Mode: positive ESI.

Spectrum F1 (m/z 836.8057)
71.0855 ... 2876 = C5H11+; 83.0856 ... 460 = C6H11+; 85.1010 ... 1958 = C6H13+; 95.0852 ... 595 = C7H11+
113.1327 ... 466 = C8H17+; 161.0816 ... 371; 307.2988 ... 473 = C21H39O+; 421.9223 ... 394
537.5242 ... 3210 = C35H69O3+; 549.4849 ... 652; 551.5037 ... 970 = C35H67O4+; 563.1324 ... 427
563.5379 ... 10000 = C37H71O3+; 565.5520 ... 1526 = C37H73O3+; 577.5145 ... 1565; 579.5319 ... 575 = C37H71O4+
Result: C53H106NO5+; most likely C53H102O5 as [M+NH4]+. No structure assigned.

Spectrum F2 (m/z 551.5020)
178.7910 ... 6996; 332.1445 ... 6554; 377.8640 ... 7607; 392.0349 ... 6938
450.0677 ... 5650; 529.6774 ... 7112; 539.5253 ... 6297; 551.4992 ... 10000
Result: No annotation.

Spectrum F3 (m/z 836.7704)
81.0701 ... 1138 = C6H9+; 95.0855 ... 1592 = C7H11+; 212.2574 ... 1165; 228.9199 ... 988
328.7906 ... 1148; 537.4868 ... 4155 = C34H65O4+; 544.3486 ... 1185; 551.5023 ... 3438 = C35H67O4+
563.5037 ... 10000 = C36H67O4+; 577.5182 ... 4521 = C37H69O4+
Result: triacylglycerol; TG 49:1; C52H98O6; [M+NH4]+.

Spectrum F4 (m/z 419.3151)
57.0702 ... 3250 = C4H9+; 71.0854 ... 10000 = C5H11+; 85.1009 ... 9458 = C6H13+; 131.0932 ... 2705
149.0233 ... 8438 = C8H5O3+
Result: C26H43O4+; most likely C26H42O4 as [M+H]+. No structure assigned. Likely class: Benzene and substituted derivatives.
Structure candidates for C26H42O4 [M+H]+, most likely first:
  Diisononyl phthalate, CC(C)CCCCCCOC(=O)c1ccccc1C(=O)OCCCCCCC(C)C, p=30%
  Maxacalcitol, C=C1C(=CC=C2CCCC3(C)C2CCC3C(C)OCCC(C)(C)O)CC(O)CC1O, p=23%
  Bis(3,5,5-trimethylhexyl) phthalate, CC(CCOC(=O)c1ccccc1C(=O)OCCC(C)CC(C)(C)C)CC(C)(C)C, p=9%
  Dinonyl phthalate, CCCCCCCCCOC(=O)c1ccccc1C(=O)OCCCCCCCCC, p=7%
  CC(C)CCCCCCCOC(=O)c1ccccc1C(=O)OCCCCCC(C)C, p=4%
  other, p=27%

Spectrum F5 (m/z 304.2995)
54.0488 ... 490; 56.0587 ... 529; 111.1164 ... 2900 = C8H15+; 120.0362 ... 528
195.1349 ... 579; 199.1687 ... 714; 304.2990 ... 10000 = C21H38N+ precursor
Result: Ion formula C21H38N+; adduct and structure open.

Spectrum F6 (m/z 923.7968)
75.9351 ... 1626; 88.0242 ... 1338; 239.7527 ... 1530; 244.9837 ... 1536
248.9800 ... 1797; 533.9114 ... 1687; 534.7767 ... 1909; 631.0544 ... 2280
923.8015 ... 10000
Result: No confident match or formula.

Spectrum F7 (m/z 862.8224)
71.0855 ... 1442 = C5H11+; 85.1009 ... 1532 = C6H13+; 95.0849 ... 1002 = C7H11+; 231.1307 ... 859
258.2370 ... 768; 512.9479 ... 821; 563.5355 ... 2795 = C37H71O3+; 565.5547 ... 1172 = C37H73O3+
571.3560 ... 834; 577.5172 ... 10000 = C37H69O4+; 589.5515 ... 2922 = C39H73O3+; 605.5510 ... 6011 = C39H73O4+
Result: C55H108NO5+; most likely C55H104O5 as [M+NH4]+. No structure assigned. Likely class: Glycerolipids.

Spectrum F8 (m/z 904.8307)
71.0855 ... 224; 81.0695 ... 320; 83.0853 ... 412 = C6H11+; 95.0852 ... 336
97.1008 ... 219; 109.1007 ... 334; 135.1160 ... 203; 247.2405 ... 365
265.2519 ... 433 = C18H33O+; 575.5016 ... 211; 577.5169 ... 1899 = C37H69O4+; 579.5332 ... 434 = C37H71O4+
603.4374 ... 254; 603.5336 ... 4436 = C39H71O4+; 605.5479 ... 10000 = C39H73O4+; 631.5623 ... 1510 = C41H75O4+
Result: [M+NH4]+ of TG 54:2, C57H106O6 (rule-based lipid annotation). Sum composition; the individual chains are not resolved.

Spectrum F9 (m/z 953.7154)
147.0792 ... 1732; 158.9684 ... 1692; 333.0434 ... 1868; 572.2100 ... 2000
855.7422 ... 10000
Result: Not annotated.

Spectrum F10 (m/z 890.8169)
81.0696 ... 497 = C6H9+; 83.0853 ... 521 = C6H11+; 97.1010 ... 540 = C7H13+; 102.8838 ... 388
109.1006 ... 635 = C8H13+; 132.0746 ... 436; 262.8575 ... 448; 265.2515 ... 1031 = C18H33O+
308.0377 ... 447; 308.7990 ... 510; 419.0031 ... 493; 563.4982 ... 541
577.5173 ... 3521 = C37H69O4+; 579.5298 ... 1026 = C37H71O4+; 589.5143 ... 2086 = C38H69O4+; 591.5322 ... 10000 = C38H71O4+
599.5844 ... 654; 603.5355 ... 2815 = C39H71O4+; 605.5455 ... 1589 = C39H73O4+; 617.5497 ... 3975 = C40H73O4+
651.7472 ... 517
Result: Level 3: TG 53:2 | C56H104O6 | [M+NH4]+.

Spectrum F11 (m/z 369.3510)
71.0854 ... 461 = C5H11+; 81.0696 ... 1068 = C6H9+; 83.0852 ... 544 = C6H11+; 95.0854 ... 1113 = C7H11+
97.1007 ... 368 = C7H13+; 109.1007 ... 963 = C8H13+; 111.1164 ... 703 = C8H15+; 121.1010 ... 379 = C9H13+
123.1163 ... 396 = C9H15+; 135.1165 ... 1259 = C10H15+; 137.1312 ... 352 = C10H17+; 147.1162 ... 1439 = C11H15+
149.1321 ... 919 = C11H17+; 161.1320 ... 2446 = C12H17+; 163.1477 ... 374 = C12H19+; 175.1476 ... 1143 = C13H19+
179.1784 ... 338 = C13H23+; 189.1632 ... 447 = C14H21+; 203.1793 ... 529 = C15H23+; 205.1943 ... 361 = C15H25+
215.1789 ... 565 = C16H23+; 229.1935 ... 366 = C17H25+; 233.2252 ... 340 = C17H29+; 243.2100 ... 918 = C18H27+
257.2246 ... 603 = C19H29+; 259.2412 ... 584 = C19H31+; 287.2724 ... 583 = C21H35+; 369.3500 ... 10000 = C27H45+ precursor
Result: Ion formula C27H45+; adduct and structure open.

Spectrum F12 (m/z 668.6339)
67.9526 ... 830; 161.1322 ... 914 = C12H17+; 203.2264 ... 1009; 344.9353 ... 1143
369.3499 ... 10000 = C27H45+; 490.5810 ... 1177; 650.9281 ... 1458
Result: [M+NH4]+ of CE 18:1, C45H78O2 (rule-based lipid annotation).

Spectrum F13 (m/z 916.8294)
95.0854 ... 3254 = C7H11+; 102.8618 ... 2854; 113.9768 ... 2812; 186.1654 ... 3169
269.1100 ... 3572; 404.7823 ... 3259; 509.7800 ... 3625; 548.2595 ... 3745
591.5329 ... 4829 = C38H71O4+; 603.5305 ... 5264 = C39H71O4+; 605.5446 ... 4717; 615.5266 ... 6646
617.5449 ... 10000; 636.4700 ... 4062; 643.5571 ... 6470; 749.2956 ... 3938
Result: Level 3: TG 55:3 | C58H106O6 | [M+NH4]+.

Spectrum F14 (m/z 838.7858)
95.0856 ... 413 = C7H11+; 123.1172 ... 498 = C9H15+; 140.0287 ... 435; 511.7086 ... 533
537.4847 ... 2003 = C34H65O4+; 551.5034 ... 5820 = C35H67O4+; 565.5176 ... 10000 = C36H69O4+; 579.5313 ... 1682 = C37H71O4+
792.2371 ... 611
Result: Level 3: TG 49:0 | C52H100O6 | [M+NH4]+. Sum composition; the individual chains are not resolved.

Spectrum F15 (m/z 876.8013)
76.0861 ... 510; 83.0853 ... 687 = C6H11+; 135.0355 ... 507; 265.2534 ... 612
536.2740 ... 577; 577.5174 ... 10000 = C37H69O4+; 581.4346 ... 670; 603.5323 ... 5063 = C39H71O4+
605.5482 ... 696 = C39H73O4+; 710.3550 ... 680
Result: Level 3: TG 52:2 | C55H102O6 | [M+NH4]+. Sum composition; the individual chains are not resolved.

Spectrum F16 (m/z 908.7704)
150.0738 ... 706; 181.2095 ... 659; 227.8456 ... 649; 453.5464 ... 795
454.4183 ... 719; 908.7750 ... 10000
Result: Unknown.

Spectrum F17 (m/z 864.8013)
87.0709 ... 2961; 101.8882 ... 3464; 121.8857 ... 3291; 415.3658 ... 3735
530.1982 ... 3865; 565.5173 ... 6372 = C36H69O4+; 577.5143 ... 10000 = C37H69O4+; 591.5322 ... 9424 = C38H71O4+
689.2665 ... 4167
Result: Ion formula C54H106NO6+; adduct and structure open. Likely class: Glycerolipids.

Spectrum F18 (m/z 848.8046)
71.0851 ... 861 = C5H11+; 97.1010 ... 812 = C7H13+; 127.0263 ... 1129; 135.0486 ... 859
166.8921 ... 925; 182.9234 ... 1268; 208.2248 ... 911; 301.8654 ... 950
304.7641 ... 1049; 563.4985 ... 1904; 565.5146 ... 1819 = C36H69O4+; 577.5172 ... 10000 = C37H69O4+
591.5351 ... 4370 = C38H71O4+; 642.4293 ... 1162; 707.2361 ... 1252
Result: Ion formula probably C54H106NO5+.

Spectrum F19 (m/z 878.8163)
67.0542 ... 243; 69.0698 ... 308; 71.0854 ... 420 = C5H11+; 81.0696 ... 679 = C6H9+
83.0853 ... 633 = C6H11+; 85.1010 ... 209; 95.0853 ... 908 = C7H11+; 97.1010 ... 503 = C7H13+
109.1009 ... 696 = C8H13+; 111.1165 ... 307; 123.1162 ... 400; 125.1324 ... 206
239.2362 ... 592 = C16H31O+; 265.2519 ... 378; 313.2746 ... 225; 551.5023 ... 1595 = C35H67O4+
565.5173 ... 618 = C36H69O4+; 577.5172 ... 7461 = C37H69O4+; 579.5325 ... 8223 = C37H71O4+; 579.6274 ... 229
591.5326 ... 2571 = C38H71O4+; 593.5447 ... 389; 605.5486 ... 10000 = C39H73O4+
Result: [M+NH4]+ of TG 52:1, C55H104O6 (rule-based lipid annotation). Only the total of carbons and double bonds is known.

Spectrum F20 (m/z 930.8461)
84.9125 ... 1516; 132.1095 ... 2084; 165.1996 ... 1962; 402.4523 ... 1947
555.4896 ... 2247; 577.5207 ... 2700; 603.5369 ... 4346; 605.5444 ... 3958
607.5596 ... 4321; 629.5518 ... 10000; 631.5646 ... 9575 = C41H75O4+; 657.5582 ... 2443
Result: [M+NH4]+ of TG 56:3, C59H108O6 (rule-based lipid annotation). Sum composition; the individual chains are not resolved.

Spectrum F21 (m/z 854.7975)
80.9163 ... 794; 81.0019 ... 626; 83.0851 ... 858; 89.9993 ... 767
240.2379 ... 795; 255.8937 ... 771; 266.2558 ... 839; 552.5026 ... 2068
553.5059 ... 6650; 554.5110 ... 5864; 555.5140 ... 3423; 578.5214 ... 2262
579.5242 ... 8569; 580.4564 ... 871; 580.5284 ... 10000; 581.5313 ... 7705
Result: Not annotated.

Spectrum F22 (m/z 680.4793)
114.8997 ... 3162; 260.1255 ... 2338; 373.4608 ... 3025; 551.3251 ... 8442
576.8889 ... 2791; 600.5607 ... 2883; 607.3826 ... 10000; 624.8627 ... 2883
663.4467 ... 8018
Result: No confident match or formula.

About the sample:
Source: Homo sapiens
Mass spectrometer: Thermo Q Exactive Orbitrap
Extract: butanol-methanol 1:1
Genotype: THEM6 overexpression
Strain: CWR22res
Material: prostate cancer cells
Run details: condition: CWR22res_T6_OE; chromatography: Reversed phase; Acquity CSH C18 (100 x 2.1mm, 1.7um)
Title: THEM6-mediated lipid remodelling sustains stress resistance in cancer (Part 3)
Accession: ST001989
